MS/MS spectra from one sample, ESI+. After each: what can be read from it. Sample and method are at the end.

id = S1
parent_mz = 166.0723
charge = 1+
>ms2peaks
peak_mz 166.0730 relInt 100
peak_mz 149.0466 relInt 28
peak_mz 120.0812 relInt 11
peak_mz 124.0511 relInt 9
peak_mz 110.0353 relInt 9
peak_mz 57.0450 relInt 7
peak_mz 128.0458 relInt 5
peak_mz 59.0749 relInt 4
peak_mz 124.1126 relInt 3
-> C6H8N5O+; most likely C6H7N5O as [M+H]+. No structure assigned. RT = 2.8 min CE 35.
Annotated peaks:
- 57.0450: C2H5N2+
- 110.0353: C4H4N3O+ loss of C2H4N2
- 124.0511: C5H6N3O+ loss of CH2N2
- 149.0466: C6H5N4O+ loss of NH3
- 166.0730: precursor
Chance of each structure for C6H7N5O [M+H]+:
- 7-MeG, Cn1cnc2nc(N)nc(O)c21, p=37%
- 9-Methylguanine, Cn1cnc2c(O)nc(N)nc21, p=11%
- 1-Methylguanine, Cn1c(N)nc2nc[nH]c2c1=O, p=3%
- none of these, p=49%

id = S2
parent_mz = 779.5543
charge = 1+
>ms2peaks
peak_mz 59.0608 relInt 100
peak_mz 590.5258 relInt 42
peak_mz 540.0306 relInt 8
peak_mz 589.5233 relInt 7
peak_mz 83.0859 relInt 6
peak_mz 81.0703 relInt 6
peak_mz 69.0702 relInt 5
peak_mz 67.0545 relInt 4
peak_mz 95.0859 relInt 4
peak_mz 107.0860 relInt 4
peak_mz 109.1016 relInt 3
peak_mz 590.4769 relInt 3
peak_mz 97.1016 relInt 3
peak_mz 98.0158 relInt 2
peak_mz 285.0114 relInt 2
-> Composition C40H80N2O10P+; not identified further. This ion alone may not settle the call. RT = 1.0 min CE 35.
Annotated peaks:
- 59.0608: C2H7N2+
- 67.0545: C5H7+
- 69.0702: C5H9+
- 81.0703: C6H9+
- 83.0859: C6H11+
- 95.0859: C7H11+

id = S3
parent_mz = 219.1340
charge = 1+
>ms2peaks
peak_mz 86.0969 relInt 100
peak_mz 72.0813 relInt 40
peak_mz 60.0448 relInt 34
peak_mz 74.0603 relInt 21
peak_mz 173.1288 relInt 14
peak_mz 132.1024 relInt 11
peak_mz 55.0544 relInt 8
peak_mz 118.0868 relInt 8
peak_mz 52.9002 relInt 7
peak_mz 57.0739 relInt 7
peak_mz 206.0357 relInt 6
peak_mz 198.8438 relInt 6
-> C9H19N2O4+; most likely C9H18N2O4 as [M+H]+. No structure assigned. Class: Carboxylic acids and derivatives. RT = 3.1 min CE 35.
Annotated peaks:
- 55.0544: C4H7+
- 60.0448: C2H6NO+
- 72.0813: C4H10N+
- 74.0603: C3H8NO+
- 86.0969: C5H12N+
- 118.0868: C5H12NO2+
- 132.1024: C6H14NO2+ loss of C3H5NO2
- 173.1288: C8H17N2O2+ loss of CH2O2
Chance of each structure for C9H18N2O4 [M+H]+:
- isoleucylserine, CCC(C)C(N)C(=O)NC(CO)C(=O)O, p=26%
- Leu-Ser, CC(C)CC(N)C(=O)NC(CO)C(=O)O, p=6%
- none of these, p=68%

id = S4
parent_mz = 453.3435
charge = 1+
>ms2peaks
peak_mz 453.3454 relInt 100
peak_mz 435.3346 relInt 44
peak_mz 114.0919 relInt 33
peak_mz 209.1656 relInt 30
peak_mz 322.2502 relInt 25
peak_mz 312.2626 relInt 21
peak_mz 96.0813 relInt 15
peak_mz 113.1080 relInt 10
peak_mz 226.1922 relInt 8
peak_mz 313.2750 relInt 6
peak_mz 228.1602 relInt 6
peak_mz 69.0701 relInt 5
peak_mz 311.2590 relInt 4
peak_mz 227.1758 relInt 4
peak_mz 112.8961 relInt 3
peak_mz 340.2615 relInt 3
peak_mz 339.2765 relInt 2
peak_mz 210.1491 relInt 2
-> Composition C24H45N4O4+; not identified further. Class: Lactams. RT = 1.4 min CE 35.
Annotated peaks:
- 69.0701: C5H9+
- 96.0813: C6H10N+
- 113.1080: C6H13N2+
- 114.0919: C6H12NO+
- 209.1656: C12H21N2O+
- 210.1491: C12H20NO2+
- 226.1922: C12H24N3O+
- 227.1758: C12H23N2O2+
- 228.1602: C12H22NO3+
- 311.2590: C19H35O3+
- 313.2750: C19H37O3+
- 322.2502: C18H32N3O2+
- 339.2765: C18H35N4O2+
- 340.2615: C18H34N3O3+
- 435.3346: C24H43N4O3+ loss of H2O
- 453.3454: precursor

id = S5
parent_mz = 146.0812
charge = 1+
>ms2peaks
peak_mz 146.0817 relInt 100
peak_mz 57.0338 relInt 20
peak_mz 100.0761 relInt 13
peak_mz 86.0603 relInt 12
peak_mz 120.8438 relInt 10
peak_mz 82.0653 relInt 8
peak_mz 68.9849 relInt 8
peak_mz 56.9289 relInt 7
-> Composition C6H12NO3+; not identified further. RT = 1.5 min CE 35.
Annotated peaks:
- 57.0338: C3H5O+ loss of C3H7NO2
- 82.0653: C5H8N+ loss of CH2O2 + H2O
- 86.0603: C4H8NO+ loss of C2H4O2
- 100.0761: C5H10NO+ loss of CH2O2
- 146.0817: precursor
Chance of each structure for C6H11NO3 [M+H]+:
- 6-amino-2-oxohexanoic acid, NCCCCC(=O)C(=O)O, p=11%
- O=C(O)C1CC(O)CCN1, p=3%
- none of these, p=86%

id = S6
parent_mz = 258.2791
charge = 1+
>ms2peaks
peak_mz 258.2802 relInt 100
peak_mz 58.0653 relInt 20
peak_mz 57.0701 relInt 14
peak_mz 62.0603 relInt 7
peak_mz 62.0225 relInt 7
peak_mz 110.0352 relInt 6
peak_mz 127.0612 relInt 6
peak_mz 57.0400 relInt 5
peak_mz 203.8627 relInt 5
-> Composition C16H36NO+; not identified further. RT = 3.1 min CE 35.
Annotated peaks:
- 57.0701: C4H9+
- 58.0653: C3H8N+
- 62.0603: C2H8NO+
- 258.2802: precursor

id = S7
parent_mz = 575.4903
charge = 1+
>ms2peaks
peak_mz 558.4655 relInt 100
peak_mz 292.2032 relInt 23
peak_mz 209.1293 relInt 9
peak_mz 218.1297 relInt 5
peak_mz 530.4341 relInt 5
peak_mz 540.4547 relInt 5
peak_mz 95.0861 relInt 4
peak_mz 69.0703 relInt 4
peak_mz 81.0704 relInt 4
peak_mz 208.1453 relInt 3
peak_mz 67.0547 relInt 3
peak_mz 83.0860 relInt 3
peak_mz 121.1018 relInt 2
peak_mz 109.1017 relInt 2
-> Composition C34H63N4O3+; not identified further. RT = 1.0 min CE 35.
Annotated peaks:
- 95.0861: C7H11+
- 209.1293: C11H17N2O2+
- 218.1297: C12H16N3O+
- 292.2032: C16H26N3O2+
- 530.4341: C32H56N3O3+ loss of C2H7N
- 540.4547: C34H58N3O2+ loss of H2O + NH3
- 558.4655: C34H60N3O3+ loss of NH3

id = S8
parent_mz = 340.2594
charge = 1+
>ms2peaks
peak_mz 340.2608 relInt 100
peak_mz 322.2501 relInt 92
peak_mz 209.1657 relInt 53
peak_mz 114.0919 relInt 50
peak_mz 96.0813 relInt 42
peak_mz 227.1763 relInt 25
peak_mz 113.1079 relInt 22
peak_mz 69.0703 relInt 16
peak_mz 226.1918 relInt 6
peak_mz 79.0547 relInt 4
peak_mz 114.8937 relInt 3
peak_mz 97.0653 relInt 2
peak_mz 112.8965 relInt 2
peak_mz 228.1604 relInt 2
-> Composition C18H34N3O3+; not identified further. Class: Lactams. RT = 1.4 min CE 35.
Annotated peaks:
- 69.0703: C5H9+
- 79.0547: C6H7+
- 96.0813: C6H10N+
- 113.1079: C6H13N2+
- 114.0919: C6H12NO+
- 209.1657: C12H21N2O+
- 226.1918: C12H24N3O+
- 227.1763: C12H23N2O2+
- 322.2501: C18H32N3O2+ loss of H2O
- 340.2608: precursor

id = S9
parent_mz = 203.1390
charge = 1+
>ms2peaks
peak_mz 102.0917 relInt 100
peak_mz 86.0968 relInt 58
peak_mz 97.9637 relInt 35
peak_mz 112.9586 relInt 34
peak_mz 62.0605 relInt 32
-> Composition C9H19N2O3+; not identified further. RT = 3.1 min CE 35.
Annotated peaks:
- 62.0605: C2H8NO+
- 86.0968: C5H12N+
- 102.0917: C5H12NO+
Chance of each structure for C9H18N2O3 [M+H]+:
- Leu-ala, CC(C)CC(N)C(=O)NC(C)C(=O)O, p=15%
- Ala-Ile, CCC(C)C(NC(=O)C(C)N)C(=O)O, p=4%
- none of these, p=81%

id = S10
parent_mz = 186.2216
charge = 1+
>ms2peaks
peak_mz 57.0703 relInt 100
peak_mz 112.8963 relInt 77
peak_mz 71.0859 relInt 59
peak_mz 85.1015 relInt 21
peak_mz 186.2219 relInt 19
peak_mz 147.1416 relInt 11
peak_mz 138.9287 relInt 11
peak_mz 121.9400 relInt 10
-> Composition C12H28N+; not identified further. Class: Organonitrogen compounds. RT = 3.2 min CE 35.
Annotated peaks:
- 57.0703: C4H9+
- 71.0859: C5H11+
- 85.1015: C6H13+
- 186.2219: precursor

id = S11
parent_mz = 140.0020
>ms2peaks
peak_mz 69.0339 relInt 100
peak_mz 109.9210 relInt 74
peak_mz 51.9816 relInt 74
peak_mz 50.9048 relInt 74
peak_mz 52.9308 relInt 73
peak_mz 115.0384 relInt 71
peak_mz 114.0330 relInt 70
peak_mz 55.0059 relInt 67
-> No confident match or formula. RT = 2.6 min CE 35.

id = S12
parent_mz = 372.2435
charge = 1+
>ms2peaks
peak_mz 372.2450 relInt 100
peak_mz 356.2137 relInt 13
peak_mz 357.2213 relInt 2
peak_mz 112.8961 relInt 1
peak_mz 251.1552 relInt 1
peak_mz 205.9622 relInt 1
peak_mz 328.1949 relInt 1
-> Composition C25H30N3+; not identified further. Class: Benzene and substituted derivatives. RT = 3.1 min CE 35.
Annotated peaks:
- 251.1552: C17H19N2+
- 356.2137: C24H26N3+ loss of CH4
- 357.2213: C24H27N3+•
- 372.2450: precursor

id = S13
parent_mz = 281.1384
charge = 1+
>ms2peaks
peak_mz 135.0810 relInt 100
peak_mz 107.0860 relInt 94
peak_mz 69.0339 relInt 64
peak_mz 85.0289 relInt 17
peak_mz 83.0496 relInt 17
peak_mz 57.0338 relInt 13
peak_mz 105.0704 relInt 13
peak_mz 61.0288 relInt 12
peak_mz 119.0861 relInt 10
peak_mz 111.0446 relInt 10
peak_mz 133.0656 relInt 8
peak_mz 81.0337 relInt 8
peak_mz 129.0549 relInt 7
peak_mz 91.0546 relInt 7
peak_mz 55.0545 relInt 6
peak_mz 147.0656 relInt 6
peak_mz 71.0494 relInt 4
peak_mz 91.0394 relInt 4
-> Composition C15H21O5+; not identified further. RT = 1.2 min CE 35.
Annotated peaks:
- 55.0545: C4H7+
- 57.0338: C3H5O+
- 61.0288: C2H5O2+
- 69.0339: C4H5O+
- 71.0494: C4H7O+
- 81.0337: C5H5O+
- 83.0496: C5H7O+
- 85.0289: C4H5O2+
- 91.0394: C3H7O3+
- 91.0546: C7H7+
- 105.0704: C8H9+
- 107.0860: C8H11+
- 111.0446: C6H7O2+
- 119.0861: C9H11+
- 129.0549: C6H9O3+
- 133.0656: C9H9O+
- 135.0810: C9H11O+
- 147.0656: C6H11O4+
Chance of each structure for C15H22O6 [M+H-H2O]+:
- Cc1ccc(C2OC(CO)C(O)C(C(O)CO)O2)cc1C, p=27%
- Cc1ccc(C2OCC(O)C(C(O)C(O)CO)O2)cc1C, p=9%
- Cc1ccc(C2OCC(O)C(C(O)C(O)CO)O2)c(C)c1, p=7%
- none of these, p=57%

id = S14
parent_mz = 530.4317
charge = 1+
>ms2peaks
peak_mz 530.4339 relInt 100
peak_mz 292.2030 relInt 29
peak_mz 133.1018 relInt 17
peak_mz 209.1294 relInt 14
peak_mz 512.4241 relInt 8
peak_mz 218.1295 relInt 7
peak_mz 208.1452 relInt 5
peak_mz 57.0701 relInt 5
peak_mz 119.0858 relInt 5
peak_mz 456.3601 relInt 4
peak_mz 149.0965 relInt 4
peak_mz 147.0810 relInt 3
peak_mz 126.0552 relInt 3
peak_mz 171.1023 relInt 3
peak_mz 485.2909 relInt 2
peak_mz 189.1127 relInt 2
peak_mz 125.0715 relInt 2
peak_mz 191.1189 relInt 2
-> Formula only (level 4): ion C32H56N3O3+; adduct uncertain. RT = 1.1 min CE 35.
Annotated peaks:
- 57.0701: C4H9+
- 119.0858: C9H11+
- 125.0715: C6H9N2O+
- 126.0552: C6H8NO2+
- 133.1018: C10H13+
- 147.0810: C10H11O+
- 149.0965: C10H13O+
- 171.1023: C9H15O3+
- 191.1189: C11H15N2O+
- 208.1452: C11H18N3O+
- 209.1294: C11H17N2O2+
- 218.1295: C12H16N3O+
- 292.2030: C16H26N3O2+
- 456.3601: C28H46N3O2+ loss of C4H10O
- 512.4241: C32H54N3O2+ loss of H2O
- 530.4339: precursor

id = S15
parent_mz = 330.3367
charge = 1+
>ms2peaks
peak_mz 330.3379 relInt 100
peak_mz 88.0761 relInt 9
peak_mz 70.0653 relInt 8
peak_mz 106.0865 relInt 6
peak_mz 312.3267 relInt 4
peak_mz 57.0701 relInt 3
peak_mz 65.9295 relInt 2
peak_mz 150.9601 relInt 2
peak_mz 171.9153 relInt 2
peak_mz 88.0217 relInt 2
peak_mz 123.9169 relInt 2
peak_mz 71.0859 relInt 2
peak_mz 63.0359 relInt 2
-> Composition C20H44NO2+; not identified further. RT = 1.7 min CE 35.
Annotated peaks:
- 57.0701: C4H9+
- 71.0859: C5H11+
- 312.3267: C20H42NO+ loss of H2O
- 330.3379: precursor

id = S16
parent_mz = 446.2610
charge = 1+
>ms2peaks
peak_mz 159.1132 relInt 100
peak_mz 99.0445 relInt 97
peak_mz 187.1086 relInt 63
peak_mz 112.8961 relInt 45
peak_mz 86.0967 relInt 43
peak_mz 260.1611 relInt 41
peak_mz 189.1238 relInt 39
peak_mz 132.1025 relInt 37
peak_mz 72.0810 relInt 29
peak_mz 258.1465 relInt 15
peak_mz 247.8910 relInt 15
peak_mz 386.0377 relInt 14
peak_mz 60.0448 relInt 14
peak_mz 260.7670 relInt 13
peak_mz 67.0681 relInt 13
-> C19H36N5O7+; most likely C19H35N5O7 as [M+H]+. No structure assigned. RT = 3.1 min CE 35.
Annotated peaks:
- 60.0448: C2H6NO+
- 72.0810: C4H10N+
- 86.0967: C5H12N+
- 99.0445: C5H7O2+
- 132.1025: C6H14NO2+
- 159.1132: C7H15N2O2+
- 187.1086: C8H15N2O3+
- 189.1238: C8H17N2O3+
- 258.1465: C11H20N3O4+
- 260.1611: C11H22N3O4+

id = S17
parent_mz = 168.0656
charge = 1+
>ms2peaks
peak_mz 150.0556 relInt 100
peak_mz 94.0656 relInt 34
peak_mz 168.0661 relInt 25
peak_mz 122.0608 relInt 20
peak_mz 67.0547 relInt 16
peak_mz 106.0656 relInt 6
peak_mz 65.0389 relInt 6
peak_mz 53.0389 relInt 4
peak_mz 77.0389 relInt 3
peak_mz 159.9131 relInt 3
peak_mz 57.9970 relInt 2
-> C8H10NO3+; most likely C8H9NO3 as [M+H]+. No structure assigned. Class: Pyridines and derivatives. RT = 1.8 min CE 35.
Annotated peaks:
- 65.0389: C5H5+
- 67.0547: C5H7+
- 94.0656: C6H8N+ loss of C2H2O3
- 106.0656: C7H8N+ loss of CH2O3
- 122.0608: C7H8NO+ loss of CH2O2
- 150.0556: C8H8NO2+ loss of H2O
- 168.0661: precursor
Chance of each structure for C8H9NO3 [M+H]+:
- Pyridoxal, Cc1ncc(CO)c(C=O)c1O, p=15%
- none of these, p=85%

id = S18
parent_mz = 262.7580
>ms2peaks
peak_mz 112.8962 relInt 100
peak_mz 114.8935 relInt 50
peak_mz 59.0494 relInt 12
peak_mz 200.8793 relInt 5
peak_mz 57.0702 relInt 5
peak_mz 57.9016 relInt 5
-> Unassigned. RT = 0.2 min CE 35.

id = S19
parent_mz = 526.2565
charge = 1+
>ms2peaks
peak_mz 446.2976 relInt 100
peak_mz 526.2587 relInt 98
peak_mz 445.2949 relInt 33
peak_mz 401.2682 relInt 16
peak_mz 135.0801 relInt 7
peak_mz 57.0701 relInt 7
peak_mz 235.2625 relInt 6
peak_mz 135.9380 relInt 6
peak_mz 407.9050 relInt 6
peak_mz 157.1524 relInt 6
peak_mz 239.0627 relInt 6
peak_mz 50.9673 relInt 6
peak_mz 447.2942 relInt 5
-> Unknown. RT = 0.9 min CE 35.

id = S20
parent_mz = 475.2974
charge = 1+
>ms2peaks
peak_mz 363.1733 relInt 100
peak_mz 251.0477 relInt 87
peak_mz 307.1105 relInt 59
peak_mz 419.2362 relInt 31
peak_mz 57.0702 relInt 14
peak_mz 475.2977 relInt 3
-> Composition C28H44O4P+; not identified further. Class: Organic phosphoric acids and derivatives. RT = 0.9 min CE 35.
Annotated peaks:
- 57.0702: C4H9+
- 251.0477: C12H12O4P+
- 307.1105: C16H20O4P+
- 363.1733: C20H28O4P+
- 419.2362: C24H36O4P+ loss of C4H8
- 475.2977: precursor

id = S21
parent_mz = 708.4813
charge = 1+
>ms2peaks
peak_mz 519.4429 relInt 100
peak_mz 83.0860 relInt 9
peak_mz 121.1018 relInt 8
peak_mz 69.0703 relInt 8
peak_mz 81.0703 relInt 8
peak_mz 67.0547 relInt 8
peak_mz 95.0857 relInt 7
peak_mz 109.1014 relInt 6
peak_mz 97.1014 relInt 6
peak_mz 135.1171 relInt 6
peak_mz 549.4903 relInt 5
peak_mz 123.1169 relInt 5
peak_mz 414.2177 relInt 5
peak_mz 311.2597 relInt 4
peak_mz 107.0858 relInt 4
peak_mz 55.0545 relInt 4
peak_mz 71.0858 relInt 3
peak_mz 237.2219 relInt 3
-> Fragments are those of a phosphatidylglycerol (or its isomer BMP). Mass fits PG 30:2, C36H67O10P, as [M+NH4]+. RT = 1.0 min CE 35.
Annotated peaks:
- 67.0547: C5H7+
- 69.0703: C5H9+
- 81.0703: C6H9+
- 83.0860: C6H11+
- 95.0857: C7H11+
- 97.1014: C7H13+
- 107.0858: C8H11+
- 109.1014: C8H13+
- 121.1018: C9H13+
- 123.1169: C9H15+
- 135.1171: C10H15+
- 311.2597: C19H35O3+
- 519.4429: C33H59O4+
- 549.4903: C35H65O4+

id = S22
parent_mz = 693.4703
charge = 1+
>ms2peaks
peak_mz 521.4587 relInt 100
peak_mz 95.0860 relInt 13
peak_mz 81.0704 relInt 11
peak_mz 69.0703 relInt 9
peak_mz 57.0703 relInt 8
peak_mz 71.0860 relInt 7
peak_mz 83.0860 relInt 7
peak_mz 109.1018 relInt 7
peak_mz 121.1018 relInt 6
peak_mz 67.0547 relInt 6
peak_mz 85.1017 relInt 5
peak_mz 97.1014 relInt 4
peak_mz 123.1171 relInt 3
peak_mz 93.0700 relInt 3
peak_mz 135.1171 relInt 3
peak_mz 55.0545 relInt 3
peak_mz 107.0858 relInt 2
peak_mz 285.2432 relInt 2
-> C36H70O10P+; most likely C36H69O10P as [M+H]+. No structure assigned. RT = 1.0 min CE 35.
Annotated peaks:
- 57.0703: C4H9+
- 67.0547: C5H7+
- 69.0703: C5H9+
- 71.0860: C5H11+
- 81.0704: C6H9+
- 83.0860: C6H11+
- 85.1017: C6H13+
- 95.0860: C7H11+
- 97.1014: C7H13+
- 109.1018: C8H13+
- 121.1018: C9H13+
- 521.4587: C33H61O4+

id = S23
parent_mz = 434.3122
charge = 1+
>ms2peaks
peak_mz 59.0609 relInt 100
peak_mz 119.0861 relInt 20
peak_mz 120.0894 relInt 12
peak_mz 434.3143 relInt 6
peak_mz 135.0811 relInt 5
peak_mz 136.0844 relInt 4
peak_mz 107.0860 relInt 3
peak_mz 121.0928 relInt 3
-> Composition C23H40N5O3+; not identified further. This ion alone may not settle the call. RT = 1.1 min CE 35.
Annotated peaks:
- 59.0609: C2H7N2+
- 119.0861: C9H11+
- 135.0811: C9H11O+
- 434.3143: precursor

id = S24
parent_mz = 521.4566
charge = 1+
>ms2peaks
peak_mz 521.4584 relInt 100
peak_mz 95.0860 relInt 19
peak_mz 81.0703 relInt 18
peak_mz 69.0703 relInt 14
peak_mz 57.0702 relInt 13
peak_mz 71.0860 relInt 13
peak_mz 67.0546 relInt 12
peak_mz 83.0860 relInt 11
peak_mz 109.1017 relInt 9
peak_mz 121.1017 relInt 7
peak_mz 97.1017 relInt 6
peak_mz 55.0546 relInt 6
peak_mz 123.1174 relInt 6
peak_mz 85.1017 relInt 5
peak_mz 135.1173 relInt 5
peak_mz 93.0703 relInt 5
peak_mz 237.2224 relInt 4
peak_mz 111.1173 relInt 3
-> Composition C33H61O4+; not identified further. Class: Glycerolipids. May be an in-source fragment of S22. RT = 1.0 min CE 35.
Annotated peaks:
- 55.0546: C4H7+
- 57.0702: C4H9+
- 67.0546: C5H7+
- 69.0703: C5H9+
- 71.0860: C5H11+
- 81.0703: C6H9+
- 83.0860: C6H11+
- 85.1017: C6H13+
- 93.0703: C7H9+
- 95.0860: C7H11+
- 97.1017: C7H13+
- 109.1017: C8H13+
- 111.1173: C8H15+
- 121.1017: C9H13+
- 123.1174: C9H15+
- 135.1173: C10H15+
- 237.2224: C16H29O+
- 521.4584: precursor

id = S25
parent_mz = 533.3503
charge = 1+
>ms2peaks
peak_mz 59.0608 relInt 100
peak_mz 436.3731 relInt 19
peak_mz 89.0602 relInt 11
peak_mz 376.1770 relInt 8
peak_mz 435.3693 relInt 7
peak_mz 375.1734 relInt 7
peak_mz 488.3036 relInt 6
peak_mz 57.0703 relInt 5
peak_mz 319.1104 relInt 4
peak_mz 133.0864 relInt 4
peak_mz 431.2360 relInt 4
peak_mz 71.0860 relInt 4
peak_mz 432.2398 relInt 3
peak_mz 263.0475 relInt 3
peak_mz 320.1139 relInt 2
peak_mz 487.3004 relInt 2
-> Composition C30H50N2O4P+; not identified further. This ion alone may not settle the call. RT = 0.9 min CE 35.
Annotated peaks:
- 57.0703: C4H9+
- 59.0608: C2H7N2+
- 375.1734: C21H28O4P+

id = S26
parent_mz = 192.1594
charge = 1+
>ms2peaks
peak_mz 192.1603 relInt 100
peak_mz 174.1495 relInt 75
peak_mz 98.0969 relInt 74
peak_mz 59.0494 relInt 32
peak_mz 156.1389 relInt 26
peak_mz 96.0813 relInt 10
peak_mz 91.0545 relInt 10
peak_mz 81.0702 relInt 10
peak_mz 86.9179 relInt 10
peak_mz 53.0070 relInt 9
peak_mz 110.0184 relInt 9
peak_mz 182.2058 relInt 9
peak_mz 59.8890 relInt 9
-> Formula C9H21NO3, ion [M+H]+. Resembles Triisopropanolamine (CC(O)CN(CC(C)O)CC(C)O) but not peak for peak; possibly an isomer. RT = 1.6 min CE 35.
Annotated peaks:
- 59.0494: C3H7O+
- 81.0702: C6H9+
- 96.0813: C6H10N+ loss of C3H12O3
- 98.0969: C6H12N+ loss of C3H10O3
- 156.1389: C9H18NO+ loss of 2 H2O
- 174.1495: C9H20NO2+ loss of H2O
- 192.1603: precursor

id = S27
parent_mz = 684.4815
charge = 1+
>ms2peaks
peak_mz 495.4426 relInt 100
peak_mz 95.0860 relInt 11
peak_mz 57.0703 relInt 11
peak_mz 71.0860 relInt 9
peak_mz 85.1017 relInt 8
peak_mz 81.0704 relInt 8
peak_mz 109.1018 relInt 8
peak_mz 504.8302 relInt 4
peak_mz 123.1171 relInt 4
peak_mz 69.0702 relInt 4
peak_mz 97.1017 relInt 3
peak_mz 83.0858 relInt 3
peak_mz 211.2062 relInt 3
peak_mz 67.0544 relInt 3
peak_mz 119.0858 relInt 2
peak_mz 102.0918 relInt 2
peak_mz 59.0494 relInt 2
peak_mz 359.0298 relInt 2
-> phosphatidylglycerol (or its isomer BMP); PG 28:0; C34H67O10P; [M+NH4]+. Sum composition; the individual chains are not resolved. RT = 1.0 min CE 35.
Annotated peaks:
- 57.0703: C4H9+
- 71.0860: C5H11+
- 81.0704: C6H9+
- 85.1017: C6H13+
- 95.0860: C7H11+
- 109.1018: C8H13+
- 123.1171: C9H15+
- 495.4426: C31H59O4+

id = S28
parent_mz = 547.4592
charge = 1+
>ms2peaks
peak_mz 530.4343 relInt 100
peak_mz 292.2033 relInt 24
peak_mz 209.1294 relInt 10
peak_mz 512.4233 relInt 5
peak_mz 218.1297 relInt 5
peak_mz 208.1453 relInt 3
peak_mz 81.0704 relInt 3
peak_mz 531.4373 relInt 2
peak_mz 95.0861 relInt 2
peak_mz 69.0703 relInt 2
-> Tentative composition C32H59N4O3+. RT = 1.0 min CE 35.
Annotated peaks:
- 209.1294: C11H17N2O2+
- 218.1297: C12H16N3O+
- 292.2033: C16H26N3O2+
- 512.4233: C32H54N3O2+ loss of H2O + NH3
- 530.4343: C32H56N3O3+ loss of NH3

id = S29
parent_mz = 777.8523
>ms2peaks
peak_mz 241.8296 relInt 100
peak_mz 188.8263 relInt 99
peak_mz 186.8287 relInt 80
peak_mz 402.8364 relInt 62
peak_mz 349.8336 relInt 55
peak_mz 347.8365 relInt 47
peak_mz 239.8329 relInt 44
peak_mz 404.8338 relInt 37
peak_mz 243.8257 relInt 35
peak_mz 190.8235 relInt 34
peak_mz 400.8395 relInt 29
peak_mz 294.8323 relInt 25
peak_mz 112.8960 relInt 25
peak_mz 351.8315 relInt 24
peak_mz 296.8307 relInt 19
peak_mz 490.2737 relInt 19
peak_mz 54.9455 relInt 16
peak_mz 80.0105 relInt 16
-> No confident match or formula. RT = 2.3 min CE 35.

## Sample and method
Organism or sample type: Vibrio cholerae
MS platform: Thermo Fusion Orbitrap
Material: bacterial cells
Strain: N16961 background
Method: hilic pos
Sample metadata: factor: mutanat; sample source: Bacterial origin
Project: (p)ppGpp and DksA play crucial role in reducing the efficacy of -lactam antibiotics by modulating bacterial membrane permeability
